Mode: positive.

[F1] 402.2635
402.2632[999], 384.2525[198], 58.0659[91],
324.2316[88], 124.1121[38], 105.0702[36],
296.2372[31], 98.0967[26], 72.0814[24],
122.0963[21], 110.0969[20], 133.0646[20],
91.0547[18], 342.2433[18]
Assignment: Likely formula C24H35NO4 ([M+H]+, ion C24H36NO4+). Likely class: Prenol lipids. Estimated probability 0.92. CE 27.5.
Structure candidates for C24H35NO4 [M+H]+, most likely first: C=C1C2CC3(C1OC(C)=O)C1CC4C5(C)CCC(O)C4(C1N(CC)C5)C3CC2O: 7% | Lepetine, C=C1C2CCC3(C1O)C1CC4C5(C)CCC(O)C4(C1N(CC)C5)C3C2OC(C)=O: 5% | C=C1C2CC3(C1O)C1CC4C5(C)CCC(OC(C)=O)C4(C1N(CC)C5)C3CC2O: 4% | C=C1C2CC3(C1O)C1CC4C5(C)CCC(O)C4(C1N(CC)C5)C3CC2OC(C)=O: 4% | not listed: 80%

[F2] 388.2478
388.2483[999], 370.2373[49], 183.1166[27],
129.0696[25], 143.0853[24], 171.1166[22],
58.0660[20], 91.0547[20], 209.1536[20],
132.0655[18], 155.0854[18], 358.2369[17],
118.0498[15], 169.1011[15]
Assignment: Fragment formulas: 370.2373 C23H32NO3+, 183.1166 C14H15+, 171.1166 C13H15+, 143.0853 C11H11+, 129.0696 C10H9+, 58.0660 C3H8N+. Ion formula C23H34NO4+; adduct and structure open. Estimated probability 0.97. CE 27.5.

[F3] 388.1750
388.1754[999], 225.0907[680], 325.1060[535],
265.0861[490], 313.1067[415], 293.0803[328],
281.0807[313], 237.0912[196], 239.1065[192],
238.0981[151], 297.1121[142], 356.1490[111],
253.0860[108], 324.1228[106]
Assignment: Fragments: 325.1060 C19H17O5+, 225.0907 C15H13O2+. Likely formula C21H25NO6 ([M+H]+, ion C21H26NO6+). Estimated probability 0.98. CE 27.5.

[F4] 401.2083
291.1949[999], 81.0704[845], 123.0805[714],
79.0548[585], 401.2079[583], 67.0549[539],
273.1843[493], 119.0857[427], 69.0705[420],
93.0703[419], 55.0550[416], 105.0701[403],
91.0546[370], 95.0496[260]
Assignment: Fragments: 291.1949 C18H27O3+, 81.0704 C6H9+. Best formula C22H34O4 as [M+K]+; not identified further. CE 27.5.

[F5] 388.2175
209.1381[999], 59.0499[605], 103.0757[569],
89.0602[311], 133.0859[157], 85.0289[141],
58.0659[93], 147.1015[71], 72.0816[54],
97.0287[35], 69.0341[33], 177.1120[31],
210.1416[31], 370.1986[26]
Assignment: Fragments: 209.1381 C9H21O5+, 103.0757 C5H11O2+, 89.0602 C4H9O2+, 59.0499 C3H7O+. Likely formula C15H30O10 ([M+NH4]+, ion C15H34NO10+). Likely class: Organooxygen compounds. Estimated probability 0.95. CE 27.5.
Structure candidates for C15H30O10 [M+NH4]+, most likely first: COCCOCCOCCOCCOC1OC(CO)C(O)C(O)C1O (in silico): 22% | not listed: 78%

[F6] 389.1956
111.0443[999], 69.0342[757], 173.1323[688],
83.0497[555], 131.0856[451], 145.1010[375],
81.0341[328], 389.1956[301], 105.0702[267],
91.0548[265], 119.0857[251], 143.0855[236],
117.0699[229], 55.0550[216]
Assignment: Fragment formulas: 173.1323 C13H17+, 111.0443 C6H7O2+, 69.0342 C4H5O+. Ion formula C22H29O6+; adduct and structure open. Estimated probability 1.00. CE 27.5.

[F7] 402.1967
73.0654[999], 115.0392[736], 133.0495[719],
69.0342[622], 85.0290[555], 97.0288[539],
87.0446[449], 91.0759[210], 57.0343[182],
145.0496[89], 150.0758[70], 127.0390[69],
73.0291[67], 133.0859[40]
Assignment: Main product ions: 133.0495 C5H9O4+, 115.0392 C5H7O3+, 97.0288 C5H5O2+, 85.0290 C4H5O2+, 73.0654 C4H9O+, 69.0342 C4H5O+. Likely formula C15H28O11 ([M+NH4]+, ion C15H32NO11+). Estimated probability 0.99. CE 27.5.

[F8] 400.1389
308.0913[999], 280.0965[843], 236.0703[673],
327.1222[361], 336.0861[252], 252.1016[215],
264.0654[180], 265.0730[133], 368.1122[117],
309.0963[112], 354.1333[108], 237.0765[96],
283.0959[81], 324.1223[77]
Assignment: Fragments: 327.1222 C19H19O5+, 308.0913 C18H14NO4+, 280.0965 C17H14NO3+, 236.0703 C15H10NO2+. Likely formula C21H21NO7 ([M+H]+, ion C21H22NO7+). Estimated probability 0.95. CE 27.5.

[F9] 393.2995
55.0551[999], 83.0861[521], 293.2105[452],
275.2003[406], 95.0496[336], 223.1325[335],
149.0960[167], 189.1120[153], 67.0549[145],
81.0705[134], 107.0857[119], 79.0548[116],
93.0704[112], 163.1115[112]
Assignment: Ion formula C24H41O4+; adduct and structure open. Estimated probability 1.00. CE 27.5.

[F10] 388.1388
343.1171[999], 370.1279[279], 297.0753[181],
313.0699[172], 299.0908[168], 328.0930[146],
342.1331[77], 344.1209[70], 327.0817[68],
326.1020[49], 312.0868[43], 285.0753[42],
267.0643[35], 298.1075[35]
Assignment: Assigned ions: 370.1279 C20H20NO6+, 343.1171 C19H19O6+, 313.0699 C17H13O6+, 297.0753 C17H13O5+. Likely formula C20H21NO7 ([M+H]+, ion C20H22NO7+). Estimated probability 0.90. CE 27.5.

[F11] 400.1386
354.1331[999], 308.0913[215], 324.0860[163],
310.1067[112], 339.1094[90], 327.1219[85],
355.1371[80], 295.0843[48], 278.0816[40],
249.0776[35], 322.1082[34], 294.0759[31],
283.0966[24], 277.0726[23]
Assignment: Assigned ions: 354.1331 C20H20NO5+, 327.1219 C19H19O5+, 324.0860 C18H14NO5+, 310.1067 C18H16NO4+, 308.0913 C18H14NO4+, 278.0816 C17H12NO3+. Likely formula C21H21NO7 ([M+H]+, ion C21H22NO7+). Estimated probability 0.98. CE 27.5.
Structure candidates for C21H21NO7 [M+H]+, most likely first: COc1cc2nc(C(=O)O)cc(-c3cc(OC)c(OC)c(OC)c3)c2cc1OC: 15% | COc1cc(CC(=O)O)c(-c2cc3ccc(OC)c(OC)c3c(=O)[nH]2)cc1OC: 6% | COc1cc2c(cc1OC)C(O)C1c3c(c(OC)c4c(c3-2)OCO4)CCN1C=O (in silico): 4% | not listed: 75%

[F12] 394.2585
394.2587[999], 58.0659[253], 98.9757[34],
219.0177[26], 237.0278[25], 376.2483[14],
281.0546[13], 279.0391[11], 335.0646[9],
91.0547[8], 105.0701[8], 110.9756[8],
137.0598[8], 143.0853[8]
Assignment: Fragment formulas: 376.2483 C22H34NO4+, 58.0659 C3H8N+. Ion formula C22H36NO5+; adduct and structure open. Estimated probability 0.97. CE 27.5.

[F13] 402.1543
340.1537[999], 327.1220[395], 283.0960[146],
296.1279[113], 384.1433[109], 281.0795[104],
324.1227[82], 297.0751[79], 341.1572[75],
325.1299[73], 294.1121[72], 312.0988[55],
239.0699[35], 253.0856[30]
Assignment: Fragment formulas: 384.1433 C21H22NO6+, 340.1537 C20H22NO4+, 327.1220 C19H19O5+, 324.1227 C19H18NO4+, 296.1279 C18H18NO3+, 283.0960 C17H15O4+. Likely formula C21H23NO7 ([M+H]+, ion C21H24NO7+). Estimated probability 0.95. CE 27.5.

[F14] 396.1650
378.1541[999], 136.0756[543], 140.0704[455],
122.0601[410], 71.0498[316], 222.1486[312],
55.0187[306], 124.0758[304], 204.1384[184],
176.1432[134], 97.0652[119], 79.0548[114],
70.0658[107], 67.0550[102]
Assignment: Fragments: 378.1541 C19H24NO7+, 136.0756 C8H10NO+. Likely formula C19H25NO8 ([M+H]+, ion C19H26NO8+). Estimated probability 0.93. CE 27.5.

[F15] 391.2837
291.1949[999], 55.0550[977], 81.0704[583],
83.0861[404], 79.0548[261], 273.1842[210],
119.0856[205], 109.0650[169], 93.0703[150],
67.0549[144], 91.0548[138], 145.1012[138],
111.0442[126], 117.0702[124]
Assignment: Fragments: 291.1949 C18H27O3+, 83.0861 C6H11+, 81.0704 C6H9+, 55.0550 C4H7+. Ion formula C24H39O4+; adduct and structure open. Estimated probability 1.00. CE 27.5.

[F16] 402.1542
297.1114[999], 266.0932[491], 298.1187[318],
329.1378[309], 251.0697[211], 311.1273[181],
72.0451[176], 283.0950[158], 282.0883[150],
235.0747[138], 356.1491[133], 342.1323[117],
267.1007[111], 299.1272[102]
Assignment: Peaks explained: 329.1378 C19H21O5+, 297.1114 C18H17O4+, 251.0697 C16H11O3+. Likely formula C21H23NO7 ([M+H]+, ion C21H24NO7+). Estimated probability 0.95. CE 27.5.
Structure candidates for C21H23NO7 [M+H]+, most likely first: COc1cc2c(c(OC)c1OC)-c1ccc(OC)c(=O)cc1C(NC=O)C(O)C2: 15% | not listed: 85%

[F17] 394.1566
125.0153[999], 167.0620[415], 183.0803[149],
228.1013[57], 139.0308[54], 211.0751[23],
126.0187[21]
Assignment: Peaks explained: 167.0620 C10H12Cl+, 125.0153 C7H6Cl+. Ion formula C24H25ClNO2+; adduct and structure open. Estimated probability 0.98. CE 27.5.

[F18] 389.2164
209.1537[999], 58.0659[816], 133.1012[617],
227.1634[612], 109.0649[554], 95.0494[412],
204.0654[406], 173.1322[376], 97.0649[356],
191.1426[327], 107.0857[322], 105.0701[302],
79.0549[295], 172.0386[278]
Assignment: Main product ions: 227.1634 C13H23O3+, 209.1537 C13H21O2+, 133.1012 C10H13+, 109.0649 C7H9O+. Likely formula C19H32O8 ([M+H]+, ion C19H33O8+). Estimated probability 0.93. CE 27.5.

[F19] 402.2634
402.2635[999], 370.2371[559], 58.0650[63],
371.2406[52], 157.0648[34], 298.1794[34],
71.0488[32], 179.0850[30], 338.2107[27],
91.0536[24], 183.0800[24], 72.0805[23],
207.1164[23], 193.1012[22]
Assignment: Fragment formulas: 370.2371 C23H32NO3+, 58.0650 C3H8N+. Likely formula C24H35NO4 ([M+H]+, ion C24H36NO4+). Estimated probability 0.99. CE 27.5.
Structure candidates for C24H35NO4 [M+H]+, most likely first: CCN1CC2(COC)CCC(OC)C34C1C(CC23)C12CC(OC)C3CC14C2C3=O: 10% | not listed: 90%

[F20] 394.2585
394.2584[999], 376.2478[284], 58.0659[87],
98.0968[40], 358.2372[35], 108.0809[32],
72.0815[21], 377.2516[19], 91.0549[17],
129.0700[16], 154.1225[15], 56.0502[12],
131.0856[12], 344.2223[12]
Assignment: Likely formula C22H35NO5 ([M+H]+, ion C22H36NO5+). Likely class: Prenol lipids. Estimated probability 0.98. CE 27.5.

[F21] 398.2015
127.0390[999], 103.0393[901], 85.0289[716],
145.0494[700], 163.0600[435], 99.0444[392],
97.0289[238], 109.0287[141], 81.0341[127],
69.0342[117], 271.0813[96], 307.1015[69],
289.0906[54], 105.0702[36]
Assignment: Peaks explained: 145.0494 C6H9O4+, 127.0390 C6H7O3+, 103.0393 C4H7O3+, 85.0289 C4H5O2+. Likely formula C16H28O10 ([M+NH4]+, ion C16H32NO10+). Estimated probability 0.99. CE 27.5.
Structure candidates for C16H28O10 [M+NH4]+, most likely first: CCC(C)OC1OC(COC(=O)CC(C)(O)CC(=O)O)C(O)C(O)C1O (in silico): 9% | CCCCOC1OC(COC(=O)CC(C)(O)CC(=O)O)C(O)C(O)C1O (in silico): 4% | CC(C)COC1OC(COC(=O)CC(C)(O)CC(=O)O)C(O)C(O)C1O (in silico): 3% | not listed: 84%

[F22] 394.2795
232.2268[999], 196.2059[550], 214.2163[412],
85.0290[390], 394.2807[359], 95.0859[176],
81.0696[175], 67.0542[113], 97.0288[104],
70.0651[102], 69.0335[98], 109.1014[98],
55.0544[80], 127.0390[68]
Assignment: Fragment formulas: 232.2268 C13H30NO2+, 196.2059 C13H26N+. Tentative composition C19H40NO7+. Estimated probability 0.86. CE 27.5.

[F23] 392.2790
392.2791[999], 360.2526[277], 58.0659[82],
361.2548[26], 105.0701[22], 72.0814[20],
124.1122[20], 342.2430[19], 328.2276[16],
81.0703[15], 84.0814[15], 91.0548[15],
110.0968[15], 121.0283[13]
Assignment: Assigned ions: 360.2526 C22H34NO3+, 58.0659 C3H8N+. Likely formula C23H37NO4 ([M+H]+, ion C23H38NO4+). Estimated probability 0.98. CE 27.5.
Structure candidates for C23H37NO4 [M+H]+, most likely first: CCN1CC2(C)CCC(OC)C34C5CC6C(OC)CC(O)(C(CC23)C14)C5C6O: 19% | CCN1CC2(COC)CCCC34C5CC6C(OC)CC(O)(C(CC23)C14)C5C6O: 4% | CCN1CC2(C)CCC(O)C34C5CC6C(OC)CC(O)(C(CC23)C14)C5C6OC: 3% | not listed: 74%

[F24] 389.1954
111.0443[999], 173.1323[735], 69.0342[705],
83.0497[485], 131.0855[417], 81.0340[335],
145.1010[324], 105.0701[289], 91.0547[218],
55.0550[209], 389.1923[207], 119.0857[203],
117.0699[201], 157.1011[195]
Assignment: Assigned ions: 173.1323 C13H17+, 111.0443 C6H7O2+, 69.0342 C4H5O+. Ion formula C22H29O6+; adduct and structure open. Estimated probability 1.00. CE 27.5.

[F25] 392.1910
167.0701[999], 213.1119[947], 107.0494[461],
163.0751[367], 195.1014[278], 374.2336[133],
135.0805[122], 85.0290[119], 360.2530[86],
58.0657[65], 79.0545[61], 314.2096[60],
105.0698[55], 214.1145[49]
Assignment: Peaks explained: 213.1119 C11H17O4+, 167.0701 C9H11O3+. Likely formula C17H26O9 ([M+NH4]+, ion C17H30NO9+). Likely class: Organooxygen compounds. Estimated probability 0.97. CE 27.5.
Structure candidates for C17H26O9 [M+NH4]+, most likely first: Dihydrosyringin, COc1cc(CCCO)cc(OC)c1OC1OC(CO)C(O)C(O)C1O: 47% | not listed: 53%

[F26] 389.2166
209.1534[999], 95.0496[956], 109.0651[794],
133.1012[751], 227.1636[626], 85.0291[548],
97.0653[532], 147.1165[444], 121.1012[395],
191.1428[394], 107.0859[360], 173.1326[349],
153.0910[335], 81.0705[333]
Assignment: Main product ions: 209.1534 C13H21O2+, 133.1012 C10H13+, 109.0651 C7H9O+, 95.0496 C6H7O+. Likely formula C19H32O8 ([M+H]+, ion C19H33O8+). Estimated probability 0.93. CE 27.5.

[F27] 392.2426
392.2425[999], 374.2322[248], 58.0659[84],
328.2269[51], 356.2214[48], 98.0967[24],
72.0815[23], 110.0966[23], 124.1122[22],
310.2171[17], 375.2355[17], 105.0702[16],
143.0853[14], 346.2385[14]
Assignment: Peaks explained: 374.2322 C22H32NO4+, 356.2214 C22H30NO3+, 328.2269 C21H30NO2+, 58.0659 C3H8N+. Likely formula C22H33NO5 ([M+H]+, ion C22H34NO5+). Estimated probability 0.96. CE 27.5.
Structure candidates for C22H33NO5 [M+H]+, most likely first: CCN1CC2(C)CCC(O)C34C1C(CC23)C12CCC(CC14)C(O)(C(=O)O)C2O (in silico): 7% | CCN1CC2(C)CCC(O)C34C1C(CC23)C12CC(C(O)CC14)C(O)(C(=O)O)C2 (in silico): 3% | not listed: 90%

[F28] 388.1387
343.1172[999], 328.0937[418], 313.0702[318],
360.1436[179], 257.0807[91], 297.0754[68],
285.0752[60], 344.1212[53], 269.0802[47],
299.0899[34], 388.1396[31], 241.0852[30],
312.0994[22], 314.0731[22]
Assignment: Main product ions: 360.1436 C19H22NO6+, 343.1172 C19H19O6+, 313.0702 C17H13O6+, 297.0754 C17H13O5+, 285.0752 C16H13O5+, 257.0807 C15H13O4+. Ion formula C20H22NO7+; adduct and structure open. Estimated probability 0.98. CE 27.5.

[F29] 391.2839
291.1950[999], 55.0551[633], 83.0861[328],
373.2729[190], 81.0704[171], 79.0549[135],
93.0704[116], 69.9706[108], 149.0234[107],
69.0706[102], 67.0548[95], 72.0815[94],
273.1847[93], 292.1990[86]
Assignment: Main product ions: 373.2729 C24H37O3+, 291.1950 C18H27O3+, 83.0861 C6H11+, 55.0551 C4H7+. Ion formula C24H39O4+; adduct and structure open. Estimated probability 0.99. CE 27.5.
Structure candidates for C24H38O4 [M+H]+, most likely first: CCC=CCCOC(=O)CCCCCCCCC(=O)OCC1CC2C=CC1C2 (in silico): 6% | not listed: 94%

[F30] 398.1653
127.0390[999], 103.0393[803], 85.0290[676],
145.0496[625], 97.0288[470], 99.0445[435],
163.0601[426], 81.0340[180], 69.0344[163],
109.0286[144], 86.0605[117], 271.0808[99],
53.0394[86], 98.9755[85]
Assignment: Assigned ions: 127.0390 C6H7O3+, 103.0393 C4H7O3+. Likely formula C15H24O11 ([M+NH4]+, ion C15H28NO11+). Estimated probability 0.97. CE 27.5.

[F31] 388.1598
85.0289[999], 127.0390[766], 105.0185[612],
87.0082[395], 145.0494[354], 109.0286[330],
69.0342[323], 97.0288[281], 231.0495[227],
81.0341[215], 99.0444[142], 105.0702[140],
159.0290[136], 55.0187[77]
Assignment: Fragment formulas: 127.0390 C6H7O3+, 105.0185 C3H5O4+, 87.0082 C3H3O3+, 85.0289 C4H5O2+. Likely formula C17H22O9 ([M+NH4]+, ion C17H26NO9+). Likely class: Organooxygen compounds. Estimated probability 0.99. CE 27.5.
Structure candidates for C17H22O9 [M+NH4]+, most likely first: O=C(O)CC(=O)OCC1OC(OCCc2ccccc2)C(O)C(O)C1O (in silico): 15% | not listed: 85%

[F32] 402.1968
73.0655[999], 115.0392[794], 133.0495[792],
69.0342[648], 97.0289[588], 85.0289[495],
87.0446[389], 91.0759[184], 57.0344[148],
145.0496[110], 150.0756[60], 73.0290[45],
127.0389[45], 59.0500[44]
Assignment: Assigned ions: 133.0495 C5H9O4+, 115.0392 C5H7O3+, 97.0289 C5H5O2+, 85.0289 C4H5O2+, 73.0655 C4H9O+, 69.0342 C4H5O+. Likely formula C15H28O11 ([M+NH4]+, ion C15H32NO11+). Estimated probability 0.99. CE 27.5.

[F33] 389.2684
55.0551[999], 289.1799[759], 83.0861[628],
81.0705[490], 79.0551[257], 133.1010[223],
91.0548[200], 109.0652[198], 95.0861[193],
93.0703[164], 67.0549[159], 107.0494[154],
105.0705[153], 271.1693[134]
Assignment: Fragment formulas: 289.1799 C18H25O3+, 83.0861 C6H11+, 55.0551 C4H7+. Ion formula C24H37O4+; adduct and structure open. Estimated probability 0.99. CE 27.5.

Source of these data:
Source given for the study: Aconitum carmichaelii
MS platform: Q Exactive
Project: Reference metabolome of Aconitum carmichaelii, several tissues, redundant spectra removed
